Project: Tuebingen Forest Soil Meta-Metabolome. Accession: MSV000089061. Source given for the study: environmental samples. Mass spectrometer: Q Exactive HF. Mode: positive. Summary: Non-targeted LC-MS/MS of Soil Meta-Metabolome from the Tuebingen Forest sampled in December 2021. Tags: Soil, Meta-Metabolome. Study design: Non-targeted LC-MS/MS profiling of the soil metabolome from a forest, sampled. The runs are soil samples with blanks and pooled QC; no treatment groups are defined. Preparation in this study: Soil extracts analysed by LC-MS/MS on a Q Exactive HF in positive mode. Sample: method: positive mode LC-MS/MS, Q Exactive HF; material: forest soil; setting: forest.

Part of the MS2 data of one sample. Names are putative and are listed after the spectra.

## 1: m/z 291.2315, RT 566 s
55.0549 13 C4H7+
57.0705 7 C4H9+
67.0548 8 C5H7+
69.0704 21 C5H9+
79.0547 8 C6H7+
81.0704 27 C6H9+
83.0860 29 C6H11+
93.0702 31 C7H9+ (loss of C12H22O2)
95.0858 36 C7H11+ (loss of C12H20O2)
97.1015 36 C7H13+ (loss of C12H18O2)
107.0857 34 C8H11+ (loss of C11H20O2)
109.1013 28 C8H13+ (loss of C11H18O2)
111.1170 10 C8H15+ (loss of C11H16O2)
119.0856 9 C9H11+ (loss of C10H20O2)
121.1012 39
123.1168 12 C9H15+ (loss of C10H16O2)
133.1011 8
135.1167 52 C10H15+ (loss of C9H16O2)
136.1200 6
139.1116 11
147.1167 10 C11H15+ (loss of C8H16O2)
149.1323 100 C11H17+ (loss of C8H14O2)
150.1357 13
163.1479 10 C12H19+ (loss of C7H12O2)
175.1479 7 C13H19+ (loss of C6H12O2)
235.1688 9 C15H23O2+ (loss of C4H8)
249.1844 7 C16H25O2+ (loss of C3H6)
291.2313 15 C19H31O2+ precursor
## 2: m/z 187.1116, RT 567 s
81.0704 11 C6H9+ (loss of C7H6O)
91.0547 6 C7H7+ (loss of C6H8O)
93.0704 6 C7H9+ (loss of C6H6O)
95.0860 12 C7H11+ (loss of C6H4O)
105.0702 20 C8H9+ (loss of C5H6O)
107.0858 8 C8H11+ (loss of C5H4O)
109.1016 4
117.0701 36 C9H9+ (loss of C4H6O)
118.0734 3
119.0857 24 C9H11+ (loss of C4H4O)
131.0856 16 C10H11+ (loss of C3H4O)
133.1012 22
143.0856 6 C11H11+ (loss of C2H4O)
144.0935 4
145.0649 20 C10H9O+ (loss of C3H6)
145.1012 41 C11H13+ (loss of C2H2O)
146.1045 5
147.0805 9 C10H11O+ (loss of C3H4)
147.1169 10
149.0233 36
159.0812 3 C11H11O+ (loss of C2H4)
159.1169 24 C12H15+ (loss of CO)
160.1204 4
161.1325 7
171.1164 4
172.0882 9 C12H12O+•
172.1246 9
187.1118 100 C13H15O+ precursor
## 3: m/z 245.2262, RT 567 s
55.0549 20 C4H7+ (loss of C14H22)
57.0705 11 C4H9+ (loss of C14H20)
67.0548 15 C5H7+ (loss of C13H22)
69.0705 21 C5H9+ (loss of C13H20)
81.0704 66 C6H9+ (loss of C12H20)
83.0860 20 C6H11+ (loss of C12H18)
93.0703 34 C7H9+ (loss of C11H20)
95.0859 57 C7H11+ (loss of C11H18)
97.1015 40 C7H13+ (loss of C11H16)
105.0701 19 C8H9+ (loss of C10H20)
107.0857 51 C8H11+ (loss of C10H18)
109.1014 50 C8H13+ (loss of C10H16)
119.0856 18 C9H11+ (loss of C9H18)
121.1013 44
123.1169 38 C9H15+ (loss of C9H14)
133.1011 21
135.1168 59 C10H15+ (loss of C8H14)
147.1167 23 C11H15+ (loss of C7H14)
149.1324 81 C11H17+ (loss of C7H12)
150.1358 10
161.1324 31 C12H17+ (loss of C6H12)
163.1480 74 C12H19+ (loss of C6H10)
164.1514 11
175.1479 54 C13H19+ (loss of C5H10)
189.1636 64 C14H21+ (loss of C4H8)
190.1670 11
203.1793 29 C15H23+ (loss of C3H6)
245.2259 100 C18H29+ precursor
## 4: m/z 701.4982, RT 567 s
81.0704 7 C6H9+
83.0860 5 C6H11+
95.0858 11 C7H11+
97.1016 7 C7H13+
107.0859 9 C8H11+
109.1016 11 C8H13+
121.1015 25
123.1174 9 C9H15+
135.1168 15 C10H15+
139.1118 7 C9H15O+
147.1168 8 C11H15+
149.1324 35 C11H17+
157.1224 6 C9H17O2+
173.1324 6 C13H17+
175.1483 5 C13H19+
195.1381 5 C12H19O2+
209.1537 5 C13H21O2+
235.1676 5
245.2266 29 C18H29+
246.2303 5
255.2104 13 C19H27+
273.2210 100 C19H29O+
274.2239 27
291.2317 78 C19H31O2+
292.2348 18
301.2153 16
333.2421 7 C21H33O3+
351.2523 8
## 5: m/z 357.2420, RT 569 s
69.0704 2
81.0703 2
95.0859 3
107.0858 3 C8H11+
131.0855 3 C10H11+
171.0804 4 C12H11O+ (loss of C11H22O2)
173.1324 3 C13H17+ (loss of C10H16O3)
187.1116 30 C13H15O+ (loss of C10H18O2)
188.1151 5
189.1275 8 C13H17O+ (loss of C10H16O2)
199.1117 6 C14H15O+ (loss of C9H18O2)
209.1322 4 C16H17+ (loss of C7H16O3)
213.1272 8 C15H17O+ (loss of C8H16O2)
215.1429 3 C15H19O+ (loss of C8H14O2)
227.1428 8 C16H19O+ (loss of C7H14O2)
229.1584 100 C16H21O+ (loss of C7H12O2)
230.1619 19
241.1583 8 C17H21O+ (loss of C6H12O2)
251.1789 3 C19H23+ (loss of C4H10O3)
255.1742 4 C18H23O+ (loss of C5H10O2)
269.1893 11 C19H25O+ (loss of C4H8O2)
269.2252 3
270.1926 3
311.2368 4 C22H31O+ (loss of CH2O2)
315.1951 12 C20H27O3+ (loss of C3H6)
316.1982 3
357.2419 72 C23H33O3+ precursor
## 6: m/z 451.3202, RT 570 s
69.0705 32 C5H9+
74.0970 97
81.0704 46 C6H9+
93.0703 38 C7H9+
95.0859 65 C7H11+
105.0701 33 C8H9+
107.0858 69 C8H11+
109.1014 60 C8H13+
119.0857 31 C9H11+
121.1013 44
123.1170 35 C9H15+
131.0856 25 C10H11+
133.1012 97
135.1168 36 C10H15+
145.1011 26 C11H13+
147.0805 26 C10H11O+
147.1167 29 C11H15+
149.0961 32 C10H13O+
153.0546 55 C8H9O3+
159.1168 25 C12H15+
173.1322 34 C13H17+
187.1118 26 C13H15O+
203.1065 50 C13H15O2+
211.1483 27 C16H19+
253.1585 100 C18H21O+ (loss of C12H22O2)
305.1884 94
306.1930 29
323.2005 32 C22H27O2+ (loss of C8H16O)
## 7: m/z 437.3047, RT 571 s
69.0704 5 C5H9+
71.0861 5 C5H11+
74.0970 4
81.0704 8 C6H9+
83.0496 12 C5H7O+
91.0546 4 C7H7+
93.0703 5 C7H9+
95.0859 9 C7H11+
105.0337 5 C7H5O+
107.0858 6 C8H11+
109.1014 9 C8H13+
119.0856 4 C9H11+
121.1012 6
133.1011 12
135.1169 6 C10H15+
147.1167 6 C11H15+
153.1273 7 C10H17O+
159.1168 5 C12H15+
173.1324 5 C13H17+
187.1116 8 C13H15O+
203.1064 100 C13H15O2+
204.1099 15
215.1067 6 C14H15O2+
229.1223 4 C15H17O2+
243.1741 14 C17H23O+ (loss of C12H18O2)
285.1845 19 C19H25O2+ (loss of C10H16O)
286.1883 5
419.2950 5 C29H39O2+ (loss of H2O)
## 8: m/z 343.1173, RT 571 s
69.0704 5 C5H9+
81.0704 5 C6H9+
93.0703 4 C7H9+
95.0859 7 C7H11+
105.0702 5 C8H9+
107.0858 6 C8H11+
109.1014 11 C8H13+
119.0858 5 C9H11+
121.1013 6
133.1012 5
135.1168 5
147.1168 6 C11H15+ (loss of C8H4O6)
149.1325 4
159.1166 3 C12H15+ (loss of C7H4O6)
161.1325 6
165.0910 3 C10H13O2+ (loss of C9H6O4)
173.1328 3
175.1481 4
257.2263 3
298.0829 4
299.0907 14
300.0945 3
310.0832 13 C18H14O5+•
313.0698 5
327.0857 22 C18H15O6+ (loss of CH4)
328.0936 80 C18H16O6+•
329.0970 18
343.1172 100 C19H19O6+ precursor
## 9: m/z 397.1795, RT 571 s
55.0186 2
69.0706 2
74.0970 3
81.0704 3
91.0547 22 C7H7+
93.0702 2
95.0495 2
95.0859 3
105.0338 100 C7H5O+
105.0700 3
106.0371 8
107.0857 2
109.1014 3
117.0701 3
119.0857 6 C9H11+
121.0649 20 C8H9O+
121.1014 3
133.0648 11 C9H9O+
133.1010 2
145.0647 12 C10H9O+
147.0805 3
187.1116 2
290.1299 4
379.1704 2
382.0002 2
385.9867 7
## 10: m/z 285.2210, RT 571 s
57.0706 4 C4H9+
67.0548 6 C5H7+
69.0705 6 C5H9+
81.0704 19 C6H9+
93.0703 5 C7H9+ (loss of C13H20O)
95.0859 22 C7H11+ (loss of C13H18O)
105.0702 3
107.0494 4
107.0858 5 C8H11+ (loss of C12H18O)
109.1014 15 C8H13+ (loss of C12H16O)
121.0650 4
121.1013 8
123.1169 30 C9H15+ (loss of C11H14O)
124.1203 4
133.0648 8 C9H9O+ (loss of C11H20)
133.1011 4
147.0804 15 C10H11O+ (loss of C10H18)
149.0961 100 C10H13O+ (loss of C10H16)
149.1322 7 C11H17+ (loss of C9H12O)
150.0993 12
161.0961 5 C11H13O+ (loss of C9H16)
163.1117 14 C11H15O+ (loss of C9H14)
171.1169 4
175.1117 13 C12H15O+ (loss of C8H14)
189.1272 20 C13H17O+ (loss of C7H12)
241.1951 5 C18H25+ (loss of C2H4O)
243.1743 5 C17H23O+ (loss of C3H6)
285.2216 15 C20H29O+ precursor
## 11: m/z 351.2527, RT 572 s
57.0706 34 C4H9+
69.0705 24 C5H9+
81.0704 36 C6H9+
83.0860 33 C6H11+
93.0703 20 C7H9+
95.0859 46 C7H11+
97.1016 28 C7H13+
100.0760 20
107.0858 38 C8H11+
109.1014 45 C8H13+
119.0857 16 C9H11+
121.1013 97
123.1170 35 C9H15+
133.1012 19
135.1168 54 C10H15+
147.1166 25 C11H15+
149.1325 65 C11H17+
159.1168 17 C12H15+ (loss of C9H20O4)
161.1325 18 C12H17+ (loss of C9H18O4)
163.1481 17 C12H19+ (loss of C9H16O4)
245.2261 25 C18H29+ (loss of C3H6O4)
255.2106 22 C19H27+ (loss of C2H8O4)
257.0593 28
273.2209 89 C19H29O+ (loss of C2H6O3)
274.2241 21
291.2315 100 C19H31O2+ (loss of C2H4O2)
292.2352 24
301.2163 18 C20H29O2+ (loss of CH6O2)
## 12: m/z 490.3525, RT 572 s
69.0704 48 C5H9+
74.0970 85
81.0704 17 C6H9+
83.0860 20 C6H11+
87.0809 78 C5H11O+
93.0704 11 C7H9+
95.0858 22 C7H11+
105.0702 11 C8H9+
107.0859 17 C8H11+
109.1014 75 C8H13+
119.0856 13 C9H11+
121.1014 16
131.0857 16 C10H11+
133.0858 34
133.1010 47
135.1168 14 C10H15+
147.1167 20 C11H15+
159.1167 49 C12H15+
161.1323 11 C12H17+
173.1322 63 C13H17+
173.1532 17 C10H21O2+
185.1327 23 C14H17+
217.2680 13
255.2105 100 C19H27+
256.2140 22
391.2993 12 C28H39O+ (loss of CH9NO4)
409.3106 19 C28H41O2+ (loss of CH7NO3)
419.2944 17 C29H39O2+ (loss of H9NO3)
## 13: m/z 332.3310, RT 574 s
58.0658 43 C3H8N+
81.0704 4 C6H9+
91.0546 100 C7H7+
92.0580 8
95.0859 4
105.0702 3
107.0857 3
109.1014 4
119.0857 3
121.1013 4
123.1168 3
133.1012 3
145.1013 3
147.1167 5 C11H15+ (loss of C12H27N)
149.1324 4 C11H17+ (loss of C12H25N)
159.1168 4
161.1324 3
173.1325 4
175.1482 3
213.1633 3
240.2683 38 C16H34N+ (loss of C7H8)
241.2717 7
245.2262 7 C18H29+ (loss of C5H13N)
255.2104 5
271.2046 2
273.2209 25
274.2244 5
332.3307 80 C23H42N+ precursor
## 14: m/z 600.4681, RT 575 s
57.0705 32 C4H9+
67.0548 5 C5H7+
69.0704 5 C5H9+
71.0861 23 C5H11+
73.0653 7 C4H9O+
74.0970 66
81.0703 8 C6H9+
85.1016 12 C6H13+
87.0445 6 C4H7O2+
89.0601 100 C4H9O2+
90.0634 6
93.0702 7 C7H9+
95.0861 10 C7H11+
105.0337 9 C7H5O+
105.0701 5 C8H9+
107.0857 9 C8H11+
109.1013 9 C8H13+
119.0856 6 C9H11+
121.1011 7
133.0859 40
133.1009 6
147.1167 5 C11H15+
149.0957 5 C10H13O+
159.1167 5 C12H15+
173.1326 7 C13H17+
177.1122 9 C8H17O4+
253.1949 4 C19H25+
473.2301 6
## 15: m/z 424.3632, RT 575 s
57.0705 7 C4H9+
69.0704 3
71.0861 3
74.0970 21
81.0706 3
89.0601 100
90.0636 5
93.0702 4
95.0496 3
95.0859 4 C7H11+
107.0707 2
107.0857 3
109.1015 3
121.1012 3
133.0859 53
134.0896 3
135.1167 4
151.0964 5 C6H15O4+
177.1119 7
195.1222 3
216.9789 4
239.1488 23 C10H23O6+ (loss of C12H27N)
240.1522 3
## 16: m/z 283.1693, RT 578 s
57.0706 9 C4H9+
69.0704 7 C5H9+
81.0705 12 C6H9+
95.0858 11 C7H11+ (loss of C12H12O2)
109.1016 6 C8H13+ (loss of C11H10O2)
123.1171 8 C9H15+ (loss of C10H8O2)
147.0803 6 C10H11O+ (loss of C9H12O)
149.0963 11 C10H13O+ (loss of C9H10O)
157.1010 6 C12H13+ (loss of C7H10O2)
193.1018 6 C15H13+ (loss of C4H10O2)
195.1168 41 C15H15+ (loss of C4H8O2)
196.1209 6
197.1328 10 C15H17+ (loss of C4H6O2)
205.1019 6 C16H13+ (loss of C3H10O2)
208.0882 10 C15H12O+•
222.1039 30 C16H14O+•
223.1116 100 C16H15O+ (loss of C3H8O)
224.1152 21
225.1285 6 C16H17O+ (loss of C3H6O)
228.0528 9
237.1636 8 C18H21+ (loss of CH2O2)
239.1797 8 C18H23+ (loss of CO2)
241.1218 7 C16H17O2+ (loss of C3H6)
243.0770 13
250.1345 6
265.1584 83 C19H21O+ (loss of H2O)
266.1620 21
283.1699 37 C19H23O2+ precursor
## 17: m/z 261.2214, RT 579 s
69.0705 22 C5H9+ (loss of C13H20O)
81.0702 30 C6H9+ (loss of C12H20O)
93.0703 16 C7H9+ (loss of C11H20O)
95.0860 39 C7H11+ (loss of C11H18O)
105.0699 15 C8H9+ (loss of C10H20O)
107.0859 29 C8H11+ (loss of C10H18O)
109.1015 27 C8H13+ (loss of C10H16O)
119.0858 29 C9H11+ (loss of C9H18O)
121.1012 26
123.1171 20 C9H15+ (loss of C9H14O)
133.1013 25
135.1169 23 C10H15+ (loss of C8H14O)
145.1013 20 C11H13+ (loss of C7H16O)
147.1167 25 C11H15+ (loss of C7H14O)
149.1324 20 C11H17+ (loss of C7H12O)
159.1173 17 C12H15+ (loss of C6H14O)
161.1324 19 C12H17+ (loss of C6H12O)
163.1476 12 C12H19+ (loss of C6H10O)
173.1324 24 C13H17+ (loss of C5H12O)
177.1271 15 C12H17O+ (loss of C6H12)
177.1637 15 C13H21+ (loss of C5H8O)
187.1476 25 C14H19+ (loss of C4H10O)
189.1644 18 C14H21+ (loss of C4H8O)
201.1634 16 C15H21+ (loss of C3H8O)
217.1951 16 C16H25+ (loss of C2H4O)
243.2107 100 C18H27+ (loss of H2O)
244.2137 21
261.2208 79 C18H29O+ precursor
## 18: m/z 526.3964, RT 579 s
57.0706 48 C4H9+
59.0498 17 C3H7O+
69.0705 5 C5H9+
71.0861 37 C5H11+
73.0655 7 C4H9O+
74.0970 100
75.1003 6
81.0704 4
83.0861 3
85.1016 24 C6H13+
87.0445 16 C4H7O2+
89.0602 66 C4H9O2+
95.0858 4 C7H11+
97.1016 5 C7H13+
99.1172 5 C7H15+
103.0393 84 C4H7O3+
103.0757 15 C5H11O2+
107.0857 3
117.0910 4 C6H13O2+
131.0703 6 C6H11O3+
133.0858 20
147.0650 6 C6H11O4+
147.1017 4
177.1121 6 C8H17O4+
216.9166 13
335.2011 4
353.2119 8
453.2958 4
## 19: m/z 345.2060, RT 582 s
57.0705 37 C4H9+
74.0972 20
81.0705 23 C6H9+
85.0654 20 C5H9O+
95.0860 29 C7H11+
107.0859 48 C8H11+
109.1016 20 C8H13+
121.1015 29
131.0858 23 C10H11+
133.1011 36
145.1013 21 C11H13+
159.1169 24 C12H15+ (loss of C9H14O4)
165.0910 78 C10H13O2+ (loss of C11H16O2)
183.1164 25 C14H15+ (loss of C7H14O4)
191.1066 24 C12H15O2+ (loss of C9H14O2)
201.1272 31 C14H17O+ (loss of C7H12O3)
203.1064 37 C13H15O2+ (loss of C8H14O2)
215.1428 29 C15H19O+ (loss of C6H10O3)
225.1268 22 C16H17O+ (loss of C5H12O3)
229.1223 79 C15H17O2+ (loss of C6H12O2)
239.1793 23 C18H23+ (loss of C3H6O4)
243.1377 50 C16H19O2+ (loss of C5H10O2)
267.1742 42 C19H23O+ (loss of C2H6O3)
285.1845 100 C19H25O2+ (loss of C2H4O2)
286.1881 29
287.2009 26 C19H27O2+ (loss of C2H2O2)
299.1652 45 C19H23O3+ (loss of C2H6O)
345.2045 62 C21H29O4+ precursor
## 20: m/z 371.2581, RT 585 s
57.0705 5 C4H9+
69.0706 3
71.0497 6 C4H7O+
74.0970 30
81.0704 5 C6H9+
95.0859 4
109.1013 3
119.0860 3
133.1012 100
134.1046 10
147.0806 4 C10H11O+
151.1120 8 C10H15O+
153.0909 17 C9H13O2+
157.1007 4
171.1171 3
173.1324 15 C13H17+ (loss of C11H18O3)
175.1117 13 C12H15O+ (loss of C12H20O2)
175.1481 21 C13H19+ (loss of C11H16O3)
187.1117 29 C13H15O+ (loss of C11H20O2)
188.1145 5
229.1219 11 C15H17O2+ (loss of C9H18O)
241.1584 24 C17H21O+ (loss of C7H14O2)
242.1617 5
269.1907 3
283.2050 5
329.2111 52 C21H29O3+ (loss of C3H6)
330.2133 13
371.2611 7 C24H35O3+ precursor
## 21: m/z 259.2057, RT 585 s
57.0705 11 C4H9+
81.0704 14 C6H9+ (loss of C12H18O)
95.0862 25 C7H11+ (loss of C11H16O)
97.1013 14 C7H13+ (loss of C11H14O)
107.0856 16 C8H11+ (loss of C10H16O)
109.1008 11 C8H13+ (loss of C10H14O)
119.0859 14 C9H11+ (loss of C9H16O)
121.1013 12
133.1012 20
145.1013 14 C11H13+ (loss of C7H14O)
147.0807 39 C10H11O+ (loss of C8H16)
147.1168 39 C11H15+ (loss of C7H12O)
157.1008 21 C12H13+ (loss of C6H14O)
159.1174 13 C12H15+ (loss of C6H12O)
171.1165 24 C13H15+ (loss of C5H12O)
173.1320 21 C13H17+ (loss of C5H10O)
175.1108 13
184.1245 12 C14H16+•
185.1319 17 C14H17+ (loss of C4H10O)
199.1477 41 C15H19+ (loss of C3H8O)
201.1272 14 C14H17O+ (loss of C4H10)
201.1627 13
203.1425 14 C14H19O+ (loss of C4H8)
211.1082 11
217.1590 84 C15H21O+ (loss of C3H6)
218.1621 16
219.7741 21
259.2049 100 C18H27O+ precursor
## 22: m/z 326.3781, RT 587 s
57.0706 4 C4H9+
58.0658 2 C3H8N+
71.0861 2 C5H11+
85.1018 1 C6H13+
129.0183 1
171.0804 1
184.2058 1 C12H26N+ (loss of C10H22)
186.2216 14 C12H28N+ (loss of C10H20)
187.2249 2
213.1275 1
227.1430 1
269.1897 3
326.3778 100 C22H48N+ precursor

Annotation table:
1 (291.2315): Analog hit: FA 18:3;O | [M+H-H2O]+ | delta +14.0157 | +CH2. That gives C19H31O2+. Probably one more CH2 (methylated form or homolog); the site is not known. The formula is firmer than the structure. Possibly an in-source product of 4.
2 (187.1116): Composition C13H15O+; not identified further.
3 (245.2262): Composition C18H29+; not identified further. Possibly an in-source product of 4.
4 (701.4982): Composition C42H69O8+; not identified further.
Candidates for C21H34O4 [2M+H]+, with the chance of each: C=C1CCC2C(C)(C(=O)OC)CCCC2(C)C1CCC(C)CC(=O)O 0.14; other 0.86
5 (357.2420): Level 3: related to the [M+H]+ ion of 1,4a-dimethyl-9-oxo-7-propan-2-yl-3,4,10,10a-tetrahydro-2H-phenanthrene-1-carboxylic acid, CC(C)c1ccc2c(c1)C(=O)CC1C(C)(C(=O)O)CCCC21C, with +C3H6 (+42.0470 Da). Likely C23H32O3, observed as [M+H]+. The scaffold is a hypothesis.
6 (451.3202): Composition C30H43O3+; not identified further.
7 (437.3047): Ion formula probably C29H41O3+.
8 (343.1173): Ion C19H19O6+, likely [M+H]+ of C19H18O6; structure open.
9 (397.1795): Precursor ion composition C27H25O3+; no structure assigned.
10 (285.2210): Composition C20H29O+; not identified further.
11 (351.2527): Ion C21H35O4+, likely [M+H]+ of C21H34O4; structure open. Likely class: Prenol lipids.
12 (490.3525): Composition C29H48NO5+; not identified further.
13 (332.3310): Benzyl-dimethyl-tetradecylammonium, CCCCCCCCCCCCCC[N+](C)(C)Cc1ccccc1 or a close isomer (C23H42N, [M]+). Likely class: Benzene and substituted derivatives.
Candidates for C23H42N [M]+, with the chance of each: Benzyl-dimethyl-tetradecylammonium, CCCCCCCCCCCCCC[N+](C)(C)Cc1ccccc1 0.91; other 0.09
14 (600.4681): Composition C30H66NO10+; not identified further.
15 (424.3632): Composition C22H50NO6+; not identified further. Likely class: Organooxygen compounds.
16 (283.1693): Composition C19H23O2+; not identified further.
17 (261.2214): Composition C18H29O+; not identified further. Likely class: Fatty Acyls.
18 (526.3964): Composition C26H56NO9+; not identified further. Likely class: Carboxylic acids and derivatives.
19 (345.2060): Ion C21H29O4+, likely [M+H]+ of C21H28O4; structure open.
20 (371.2581): Composition C24H35O3+; not identified further.
21 (259.2057): Composition C18H27O+; not identified further.
22 (326.3781): Didecyl-dimethylammonium, CCCCCCCCCC[N+](C)(C)CCCCCCCCCC or a close isomer (C22H48N, [M]+). Likely class: Organonitrogen compounds.
Candidates for C22H48N [M]+, with the chance of each: Didecyl-dimethylammonium, CCCCCCCCCC[N+](C)(C)CCCCCCCCCC 0.94; other 0.06
